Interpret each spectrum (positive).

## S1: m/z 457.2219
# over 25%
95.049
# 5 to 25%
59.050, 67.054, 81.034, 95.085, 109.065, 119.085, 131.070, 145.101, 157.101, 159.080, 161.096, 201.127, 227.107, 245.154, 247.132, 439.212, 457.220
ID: Tentative composition C26H33O7+. Eluted at 4.2 min.
Peaks:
  457.220: C26H33O7+ (precursor)
  439.212: C26H31O6+ loss of H2O
  247.132: C15H19O3+
  245.154: C16H21O2+
  227.107: C15H15O2+
  201.127: C14H17O+
  161.096: C11H13O+
  159.080: C11H11O+
  157.101: C12H13+
  145.101: C11H13+
  131.070: C6H11O3+
  119.085: C9H11+
  109.065: C7H9O+
  95.085: C7H11+
  95.049: C6H7O+
  81.034: C5H5O+
  67.054: C5H7+
  59.050: C3H7O+

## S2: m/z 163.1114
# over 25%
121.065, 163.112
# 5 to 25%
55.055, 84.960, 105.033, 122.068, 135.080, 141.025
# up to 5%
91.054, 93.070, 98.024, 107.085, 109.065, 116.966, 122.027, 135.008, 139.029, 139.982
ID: The ion is C11H15O+. Eluted at 4.2 min.
Peaks:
  163.112: C11H15O+ (precursor)
  135.080: C9H11O+ loss of C2H4
  121.065: C8H9O+ loss of C3H6
  105.033: C7H5O+ loss of C4H10
  55.055: C4H7+ loss of C7H8O

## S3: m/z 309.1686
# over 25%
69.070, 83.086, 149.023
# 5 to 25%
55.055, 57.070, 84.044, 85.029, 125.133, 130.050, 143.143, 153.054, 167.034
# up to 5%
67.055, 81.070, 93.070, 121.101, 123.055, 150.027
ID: C17H25O5+; most likely C17H24O5 as [M+H]+. No structure assigned. Likely class: Benzene and substituted derivatives. Eluted at 4.1 min.
Ranked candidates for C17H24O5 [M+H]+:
  Mono-hydroxy-isononyl phthalate, CC(O)CCC(C)CCCOC(=O)c1ccccc1C(=O)O 0.22
  2-(5-hydroxy-7-methyloctoxy)carbonylbenzoic acid, CC(C)CC(O)CCCCOC(=O)c1ccccc1C(=O)O 0.04
  none of these 0.74
Peaks:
  167.034: C8H7O4+ loss of C9H18O
  153.054: C8H9O3+ loss of C9H16O2
  149.023: C8H5O3+ loss of C9H20O2
  143.143: C9H19O+ loss of C8H6O4
  125.133: C9H17+ loss of C8H8O5
  85.029: C4H5O2+
  83.086: C6H11+
  69.070: C5H9+
  57.070: C4H9+
  55.055: C4H7+

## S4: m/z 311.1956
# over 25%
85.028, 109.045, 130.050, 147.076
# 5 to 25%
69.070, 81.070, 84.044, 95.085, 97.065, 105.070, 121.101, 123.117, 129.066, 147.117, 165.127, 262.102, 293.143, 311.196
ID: C16H27N2O4+; most likely C16H26N2O4 as [M+H]+. No structure assigned. Likely class: Carboxylic acids and derivatives. Eluted at 4.2 min.
Peaks:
  311.196: C16H27N2O4+ (precursor)
  165.127: C11H17O+ loss of C5H10N2O3
  147.117: C11H15+ loss of C5H12N2O4
  147.076: C5H11N2O3+ loss of C11H16O
  130.050: C5H8NO3+ loss of C11H19NO
  129.066: C5H9N2O2+ loss of C11H18O2
  123.117: C9H15+ loss of C7H12N2O4
  121.101: C9H13+ loss of C7H14N2O4
  105.070: C8H9+
  97.065: C6H9O+
  95.085: C7H11+
  85.028: C4H5O2+
  84.044: C4H6NO+
  81.070: C6H9+
  69.070: C5H9+

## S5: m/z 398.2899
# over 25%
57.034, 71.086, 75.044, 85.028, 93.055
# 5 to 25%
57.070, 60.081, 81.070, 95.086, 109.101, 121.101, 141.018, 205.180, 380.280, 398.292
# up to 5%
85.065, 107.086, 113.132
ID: C22H40NO5+; most likely C22H39NO5 as [M+H]+. No structure assigned. Eluted at 4.1 min.
Peaks:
  398.292: C22H40NO5+ (precursor)
  380.280: C22H38NO4+ loss of H2O
  205.180: C11H25O3+ loss of C11H15NO2
  141.018: C6H5O4+
  121.101: C9H13+
  113.132: C8H17+
  109.101: C8H13+
  107.086: C8H11+
  95.086: C7H11+
  93.055: C3H9O3+
  85.028: C4H5O2+
  81.070: C6H9+
  75.044: C3H7O2+
  71.086: C5H11+
  60.081: C3H10N+
  57.070: C4H9+
  57.034: C3H5O+

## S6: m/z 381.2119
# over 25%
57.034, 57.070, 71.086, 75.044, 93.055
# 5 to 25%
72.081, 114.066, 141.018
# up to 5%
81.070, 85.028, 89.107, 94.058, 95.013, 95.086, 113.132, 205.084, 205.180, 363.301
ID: C17H33O9+; most likely C17H32O9 as [M+H]+. No structure assigned. Eluted at 4.1 min.
Peaks:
  141.018: C6H5O4+
  93.055: C3H9O3+
  75.044: C3H7O2+
  71.086: C5H11+
  57.070: C4H9+
  57.034: C3H5O+

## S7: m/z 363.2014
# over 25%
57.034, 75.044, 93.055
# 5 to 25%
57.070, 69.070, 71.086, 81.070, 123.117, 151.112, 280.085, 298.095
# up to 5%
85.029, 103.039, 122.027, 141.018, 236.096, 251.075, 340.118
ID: C17H31O8+; most likely C17H30O8 as [M+H]+. No structure assigned. Eluted at 4.1 min.
Ranked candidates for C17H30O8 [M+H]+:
  Glyceryl octyl ascorbic acid, CCCCCCCCOC1=C(OCC(O)CO)C(C(O)CO)OC1=O 0.06
  CCCCCCCCOC1=C(OCC(O)CO)C(=O)OC1C(O)CO 0.05
  none of these 0.89
Peaks:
  251.075: C9H15O8+ loss of C8H16
  151.112: C10H15O+
  123.117: C9H15+
  103.039: C4H7O3+
  93.055: C3H9O3+
  85.029: C4H5O2+
  81.070: C6H9+
  75.044: C3H7O2+
  71.086: C5H11+
  69.070: C5H9+
  57.070: C4H9+
  57.034: C3H5O+

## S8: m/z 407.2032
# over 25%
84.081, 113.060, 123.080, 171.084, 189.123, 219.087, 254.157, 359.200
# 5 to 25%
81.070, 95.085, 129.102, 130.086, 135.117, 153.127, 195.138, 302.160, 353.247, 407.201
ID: C18H35N2O4S2+; most likely C18H34N2O4S2 as [M+H]+. No structure assigned. Likely class: Carboxylic acids and derivatives. Eluted at 4.2 min.
Ranked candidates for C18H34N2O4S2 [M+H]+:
  CSCCC(CCCCC(=O)NCCCCC(NC(C)=O)C(=O)O)SC (in silico) 0.12
  none of these 0.88
Peaks:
  407.201: C18H35N2O4S2+ (precursor)
  359.200: C17H31N2O4S+ loss of CH4S
  302.160: C15H28NOS2+ loss of C3H7NO3
  254.157: C14H24NOS+ loss of C4H11NO3S
  219.087: C10H19OS2+ loss of C8H16N2O3
  195.138: C12H19O2+
  189.123: C8H17N2O3+
  171.084: C9H15OS+
  153.127: C10H17O+
  135.117: C10H15+
  130.086: C6H12NO2+
  129.102: C6H13N2O+
  123.080: C8H11O+
  113.060: C6H9O2+
  95.085: C7H11+
  84.081: C5H10N+
  81.070: C6H9+

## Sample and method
Sample origin: Homo sapiens
Instrument: Q Exactive
Preparation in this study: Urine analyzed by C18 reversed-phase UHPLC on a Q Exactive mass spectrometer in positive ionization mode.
Clinical group: healthy
Material: urine
Method: C18 RP-UHPLC positive mode, Q Exactive
Data set: SEED Grants - - Urine
